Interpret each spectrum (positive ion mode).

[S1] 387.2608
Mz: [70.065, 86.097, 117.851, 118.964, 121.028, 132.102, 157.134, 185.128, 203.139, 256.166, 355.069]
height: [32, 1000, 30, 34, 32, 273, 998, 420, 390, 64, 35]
label: [null, "C5H12N+", null, null, null, "C6H14NO2+", "C8H17N2O+", "C9H17N2O2+", "C9H19N2O3+", "C12H22N3O3+", null]
Ion C18H35N4O5+, likely [M+H]+ of C18H34N4O5; structure open. Likely class: Polypeptides. Estimated probability 0.95. Elutes at 173 s.
Ranked candidates for C18H34N4O5 [M+H]+: CCC(C)C(N)C(=O)NC(C)C(=O)NC(C)C(=O)NC(C(=O)O)C(C)CC 5%; CC(C)CC(N)C(=O)NC(C)C(=O)NC(C)C(=O)NC(CC(C)C)C(=O)O (in silico) 4%; CC(C)CC(NC(=O)C(C)NC(=O)C(CC(C)C)NC(=O)C(C)N)C(=O)O 4%; not listed 87%

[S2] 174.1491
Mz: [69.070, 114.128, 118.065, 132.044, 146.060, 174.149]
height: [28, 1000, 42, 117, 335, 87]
label: [null, "C7H16N+", null, null, null, "precursor"]
Ion C9H20NO2+, likely [M+H]+ of C9H19NO2; structure open. Likely class: Carboxylic acids and derivatives. Estimated probability 0.94. Elutes at 168 s.
Ranked candidates for C9H19NO2 [M+H]+: Imagabalin, CCCC(C)CC(N)CC(=O)O 48%; not listed 52%

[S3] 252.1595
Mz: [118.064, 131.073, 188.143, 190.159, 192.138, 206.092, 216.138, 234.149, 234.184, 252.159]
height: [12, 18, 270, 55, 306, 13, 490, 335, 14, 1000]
label: [null, null, "C13H18N+", "C13H20N+", "C12H18NO+", null, "C14H18NO+", "C14H20NO2+", null, "precursor"]
Ion C14H22NO3+, likely [M+H]+ of C14H21NO3; structure open. Estimated probability 0.97. Elutes at 151 s.

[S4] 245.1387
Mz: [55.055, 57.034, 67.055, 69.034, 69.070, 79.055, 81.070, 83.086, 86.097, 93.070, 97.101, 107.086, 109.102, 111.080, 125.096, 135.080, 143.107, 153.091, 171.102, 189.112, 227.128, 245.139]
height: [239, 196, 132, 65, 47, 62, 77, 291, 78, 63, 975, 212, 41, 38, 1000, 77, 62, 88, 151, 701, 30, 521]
label: ["C4H7+", "C3H5O+", "C5H7+", "C4H5O+", "C5H9+", "C6H7+", "C6H9+", "C6H11+", null, "C7H9+", "C7H13+", "C8H11+", "C8H13+", "C7H11O+", "C8H13O+", "C9H11O+", null, "C9H13O2+", "C9H15O3+", "C9H17O4+", null, "precursor"]
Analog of Diethyl 2-methyl-3-oxosuccinate (CCOC(=O)C(=O)C(C)C(=O)OCC); mass difference +42.0470, +C3H6. Formula C12H20O5, [M+H]+. The scaffold is a hypothesis. Elutes at 189 s.

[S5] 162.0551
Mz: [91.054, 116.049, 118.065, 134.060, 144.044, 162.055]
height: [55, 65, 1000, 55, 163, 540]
label: ["C7H7+", "C8H6N+", "C8H8N+", "C8H8NO+", "C9H6NO+", "precursor"]
[M+H]+, C9H7NO2, c12ccccc1[nH]cc2C(=O)O, Indole-3-carboxylic acid [level 2]. Compound class: Organoheterocyclic compounds > Indoles and derivatives. Elutes at 179 s.

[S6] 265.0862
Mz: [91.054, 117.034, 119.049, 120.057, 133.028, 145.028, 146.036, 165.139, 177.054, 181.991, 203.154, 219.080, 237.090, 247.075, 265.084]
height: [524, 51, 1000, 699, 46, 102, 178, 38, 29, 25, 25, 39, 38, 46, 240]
label: ["C7H7+", "C8H5O+", "C8H7O+", "C8H8O+•", "C8H5O2+", "C9H5O2+", "C9H6O2+•", null, null, null, null, null, null, "C17H11O2+", "precursor"]
Ion formula C17H13O3+; adduct and structure open. Estimated probability 0.98. Elutes at 163 s.

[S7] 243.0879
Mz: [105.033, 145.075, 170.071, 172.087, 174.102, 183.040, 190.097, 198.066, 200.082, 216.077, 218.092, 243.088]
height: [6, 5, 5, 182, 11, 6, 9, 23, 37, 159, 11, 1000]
label: [null, null, null, "C10H10N3+", null, null, null, "C11H8N3O+", "C11H10N3O+", "C11H10N3O2+", null, "precursor"]
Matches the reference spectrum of lumichrome. Formula C12H10N4O2, ion [M+H]+, structure Cc1cc2nc3[nH]c(=O)[nH]c(=O)c3nc2cc1C. Compound class: Pteridines and derivatives. Elutes at 197 s.

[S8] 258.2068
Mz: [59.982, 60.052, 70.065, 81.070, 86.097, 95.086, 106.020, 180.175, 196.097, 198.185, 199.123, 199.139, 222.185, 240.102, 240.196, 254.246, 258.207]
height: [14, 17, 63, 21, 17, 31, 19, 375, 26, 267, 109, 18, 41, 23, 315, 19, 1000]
label: [null, null, "C4H8N+", "C6H9+", "C5H12N+", "C7H11+", null, "C12H22N+", null, "C12H24NO+", null, null, "C14H24NO+", null, "C14H26NO2+", null, "precursor"]
Ion C14H28NO3+, likely [M+H]+ of C14H27NO3; structure open. Likely class: Carboxylic acids and derivatives. Estimated probability 0.93. Elutes at 165 s.

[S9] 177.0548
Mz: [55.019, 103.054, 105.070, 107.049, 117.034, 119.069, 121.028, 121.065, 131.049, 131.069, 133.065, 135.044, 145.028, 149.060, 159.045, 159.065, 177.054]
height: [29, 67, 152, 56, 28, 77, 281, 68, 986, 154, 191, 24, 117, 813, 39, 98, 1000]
label: [null, "C8H7+", "C8H9+", "C7H7O+", null, null, "C7H5O2+", "C8H9O+", "C9H7O+", null, "C9H9O+", null, "C9H5O2+", "C9H9O2+", "C10H7O2+", null, "precursor"]
Ion formula C10H9O3+; adduct and structure open. Estimated probability 1.00. Elutes at 163 s.

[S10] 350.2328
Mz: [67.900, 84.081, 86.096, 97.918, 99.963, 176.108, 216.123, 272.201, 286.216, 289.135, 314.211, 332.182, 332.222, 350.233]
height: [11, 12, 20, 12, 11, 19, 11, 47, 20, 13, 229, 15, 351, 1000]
label: [null, null, "C5H12N+", null, null, "C11H14NO+", null, "C18H26NO+", "C19H28NO+", null, "C20H28NO2+", null, "C20H30NO3+", "precursor"]
Ion C20H32NO4+, likely [M+H]+ of C20H31NO4; structure open. Estimated probability 0.90. Elutes at 194 s.
Ranked candidates for C20H31NO4 [M+H]+: CC12CC3(CCC4C(C)(C(=O)O)CCCC4(C)C3CC1O)CC(=O)N2 10%; not listed 90%

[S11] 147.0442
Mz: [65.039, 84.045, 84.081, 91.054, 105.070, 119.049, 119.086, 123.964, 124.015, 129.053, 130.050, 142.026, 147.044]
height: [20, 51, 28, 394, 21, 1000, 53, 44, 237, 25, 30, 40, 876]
label: [null, null, null, "C7H7+", null, "C8H7O+", null, null, null, null, null, null, "precursor"]
Ion formula C9H7O2+; adduct and structure open. Estimated probability 1.00. Elutes at 161 s.

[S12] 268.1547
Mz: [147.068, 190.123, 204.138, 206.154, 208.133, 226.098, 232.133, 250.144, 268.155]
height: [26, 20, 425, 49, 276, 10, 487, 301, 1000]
label: [null, "C12H16NO+", "C13H18NO+", "C13H20NO+", "C12H18NO2+", null, "C14H18NO2+", "C14H20NO3+", "precursor"]
Ion C14H22NO4+, likely [M+H]+ of C14H21NO4; structure open. Estimated probability 0.87. Elutes at 162 s.

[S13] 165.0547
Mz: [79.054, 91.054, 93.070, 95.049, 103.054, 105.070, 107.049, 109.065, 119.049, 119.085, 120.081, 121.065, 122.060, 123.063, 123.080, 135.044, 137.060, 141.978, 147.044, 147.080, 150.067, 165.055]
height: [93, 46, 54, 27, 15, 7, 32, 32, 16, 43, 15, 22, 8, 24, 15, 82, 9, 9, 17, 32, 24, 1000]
label: ["C6H7+", "C7H7+", "C7H9+", "C6H7O+", "C8H7+", null, "C7H7O+", "C7H9O+", "C8H7O+", null, null, "C8H9O+", null, null, null, "C8H7O2+", "C8H9O2+", null, "C9H7O2+", null, null, "precursor"]
The ion is best explained as C9H9O3+. Elutes at 156 s.

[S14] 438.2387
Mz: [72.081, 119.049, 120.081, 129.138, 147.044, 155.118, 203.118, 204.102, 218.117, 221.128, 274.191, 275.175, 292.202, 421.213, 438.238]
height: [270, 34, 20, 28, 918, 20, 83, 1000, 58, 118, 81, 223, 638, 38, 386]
label: ["C4H10N+", "C8H7O+", null, "C7H17N2+", "C9H7O2+", null, "C12H15N2O+", "C12H14NO2+", null, "C12H17N2O2+", "C16H24N3O+", "C16H23N2O2+", "C16H26N3O2+", "C25H29N2O4+", "precursor"]
Tentative: Dicoumaroyl Spermidine (C25H31N3O4, [M+H]+), O=C(C=Cc1ccc(O)cc1)NCCCCNCCCNC(=O)C=Cc1ccc(O)cc1, or a close isomer. Elutes at 183 s.

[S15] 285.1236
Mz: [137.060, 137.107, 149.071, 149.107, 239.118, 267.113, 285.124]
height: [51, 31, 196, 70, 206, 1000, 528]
label: ["C8H9O2+", null, "C8H9N2O+", "C9H13N2+", "C15H15N2O+", "C16H15N2O2+", "precursor"]
Ion C16H17N2O3+, likely [M+H]+ of C16H16N2O3; structure open. Likely class: Benzimidazoles. Estimated probability 0.92. Elutes at 177 s.
Ranked candidates for C16H16N2O3 [M+H]+: (6-methoxy-1H-benzimidazol-2-yl)-(4-methoxyphenyl)methanol, COc1ccc(C(O)c2nc3ccc(OC)cc3[nH]2)cc1 24%; COc1cccc(C(O)c2cc3[nH]c(=O)[nH]c3cc2C)c1 4%; COc1ccc(C(O)c2cc3[nH]c(=O)[nH]c3cc2C)cc1 3%; not listed 69%

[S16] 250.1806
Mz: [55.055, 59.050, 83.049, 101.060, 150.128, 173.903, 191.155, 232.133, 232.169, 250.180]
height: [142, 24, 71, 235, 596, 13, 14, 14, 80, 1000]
label: ["C4H7+", "C3H7O+", "C5H7O+", "C5H9O2+", "C10H16N+", null, null, null, "C15H22NO+", "precursor"]
Ion formula C15H24NO2+; adduct and structure open. Estimated probability 1.00. Elutes at 174 s.

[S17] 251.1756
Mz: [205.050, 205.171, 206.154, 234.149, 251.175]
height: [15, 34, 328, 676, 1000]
label: [null, null, "C13H20NO+", "C14H20NO2+", "precursor"]
Ion formula C14H23N2O2+; adduct and structure open. Estimated probability 0.99. Elutes at 168 s.

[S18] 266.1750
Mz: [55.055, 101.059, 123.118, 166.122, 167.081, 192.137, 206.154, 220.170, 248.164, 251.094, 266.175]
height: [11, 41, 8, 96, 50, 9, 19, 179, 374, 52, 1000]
label: [null, "C5H9O2+", null, "C10H16NO+", null, null, "C13H20NO+", "C14H22NO+", "C15H22NO2+", null, "precursor"]
Ion formula C15H24NO3+; adduct and structure open. Estimated probability 0.99. Elutes at 195 s.

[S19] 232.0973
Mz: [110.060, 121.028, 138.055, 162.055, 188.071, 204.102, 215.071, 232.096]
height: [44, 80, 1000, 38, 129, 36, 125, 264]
label: ["C6H8NO+", "C7H5O2+", "C7H8NO2+", null, "C11H10NO2+", null, "C13H11O3+", "precursor"]
Ion formula C13H14NO3+; adduct and structure open. Estimated probability 0.99. Elutes at 165 s.
Ranked candidates for C13H13NO3 [M+H]+: O=C1NCCC=C1CC(=O)c1ccc(O)cc1 14%; not listed 86%

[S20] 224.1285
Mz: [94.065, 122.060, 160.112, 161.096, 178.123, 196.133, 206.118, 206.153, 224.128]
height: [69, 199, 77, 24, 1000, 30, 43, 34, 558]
label: ["C6H8N+", "C7H8NO+", "C11H14N+", null, "C11H16NO+", null, "C12H16NO2+", null, "precursor"]
Ion formula C12H18NO3+; adduct and structure open. Estimated probability 1.00. Elutes at 160 s.

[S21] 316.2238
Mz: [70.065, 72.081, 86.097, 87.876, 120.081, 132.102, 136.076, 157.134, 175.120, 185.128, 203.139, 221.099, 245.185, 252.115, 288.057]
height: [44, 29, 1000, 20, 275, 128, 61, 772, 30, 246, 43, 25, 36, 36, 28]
label: ["C4H8N+", null, "C5H12N+", null, "C8H10N+", "C6H14NO2+", "C8H10NO+", "C8H17N2O+", null, "C9H17N2O2+", "C9H19N2O3+", null, null, null, null]
Ion C15H30N3O4+, likely [M+H]+ of C15H29N3O4; structure open. Estimated probability 0.97. Elutes at 168 s.
Ranked candidates for C15H29N3O4 [M+H]+: Ala-Ile-Ile, CCC(C)C(NC(=O)C(NC(=O)C(C)N)C(C)CC)C(=O)O 8%; Ala-Ile-Leu, CCC(C)C(NC(=O)C(C)N)C(=O)NC(CC(C)C)C(=O)O 6%; Ala-Leu-Ile, CCC(C)C(NC(=O)C(CC(C)C)NC(=O)C(C)N)C(=O)O 5%; Ala-Leu-Leu, CC(C)CC(NC(=O)C(CC(C)C)NC(=O)C(C)N)C(=O)O 3%; not listed 78%

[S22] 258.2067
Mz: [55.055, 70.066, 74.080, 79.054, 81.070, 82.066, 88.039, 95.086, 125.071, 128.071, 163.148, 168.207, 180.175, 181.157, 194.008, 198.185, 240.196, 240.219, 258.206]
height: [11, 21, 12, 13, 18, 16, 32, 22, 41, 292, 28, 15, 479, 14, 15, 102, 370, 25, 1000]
label: [null, "C4H8N+", null, null, null, null, "C3H6NO2+", "C7H11+", null, "C6H10NO2+", "C12H19+", null, "C12H22N+", null, null, "C12H24NO+", "C14H26NO2+", null, "precursor"]
Ion C14H28NO3+, likely [M+H]+ of C14H27NO3; structure open. Likely class: Carboxylic acids and derivatives. Estimated probability 0.94. Elutes at 194 s.

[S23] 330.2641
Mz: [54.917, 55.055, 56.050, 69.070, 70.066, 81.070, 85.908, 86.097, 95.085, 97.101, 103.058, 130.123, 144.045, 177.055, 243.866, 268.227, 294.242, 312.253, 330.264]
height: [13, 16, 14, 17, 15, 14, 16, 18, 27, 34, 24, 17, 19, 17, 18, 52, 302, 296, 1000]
label: [null, "C4H7+", "C3H6N+", "C5H9+", "C4H8N+", "C6H9+", null, "C5H12N+", "C7H11+", "C7H13+", null, "C7H16NO+", null, null, null, "C16H30NO2+", "C18H32NO2+", "C18H34NO3+", "precursor"]
Ion C18H36NO4+, likely [M+H]+ of C18H35NO4; structure open. Estimated probability 0.81. Elutes at 187 s.

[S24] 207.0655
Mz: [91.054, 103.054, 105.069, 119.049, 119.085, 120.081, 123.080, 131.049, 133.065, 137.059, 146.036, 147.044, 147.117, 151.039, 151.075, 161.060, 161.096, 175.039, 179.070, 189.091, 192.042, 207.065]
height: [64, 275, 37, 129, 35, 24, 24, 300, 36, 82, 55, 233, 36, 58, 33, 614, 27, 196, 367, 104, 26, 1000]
label: ["C7H7+", "C8H7+", "C8H9+", "C8H7O+", "C9H11+", null, null, "C9H7O+", "C9H9O+", "C8H9O2+", null, "C9H7O2+", null, "C8H7O3+", "C9H11O2+", "C10H9O2+", null, "C10H7O3+", "C10H11O3+", null, null, "precursor"]
Ion formula C11H11O4+; adduct and structure open. Estimated probability 0.99. Elutes at 178 s.

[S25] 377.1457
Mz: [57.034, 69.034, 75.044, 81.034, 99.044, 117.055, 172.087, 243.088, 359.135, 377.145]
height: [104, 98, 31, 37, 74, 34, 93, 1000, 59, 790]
label: ["C3H5O+", "C4H5O+", "C3H7O2+", "C5H5O+", "C5H7O2+", "C5H9O3+", "C10H10N3+", "C12H11N4O2+", "C17H19N4O5+", "precursor"]
Riboflavin, C17H20N4O6, [M+H]+, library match (level 2). SMILES OCC(O)C(O)C(O)Cn1c2nc(=O)[nH]c(=O)c-2nc2cc(C)c(C)cc21. Belongs to Organoheterocyclic compounds > Pteridines and derivatives. Elutes at 152 s.

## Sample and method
Source given for the study: environmental samples
Mass spectrometer: Q Exactive
Preparation in this study: Extraction in 7:3 MeOH:water (bulk) or 9:1 ethanol:water (swabs), Oasis HLB SPE, Vanquish UHPLC Kinetex C18, Q Exactive positive-mode DDA.
Run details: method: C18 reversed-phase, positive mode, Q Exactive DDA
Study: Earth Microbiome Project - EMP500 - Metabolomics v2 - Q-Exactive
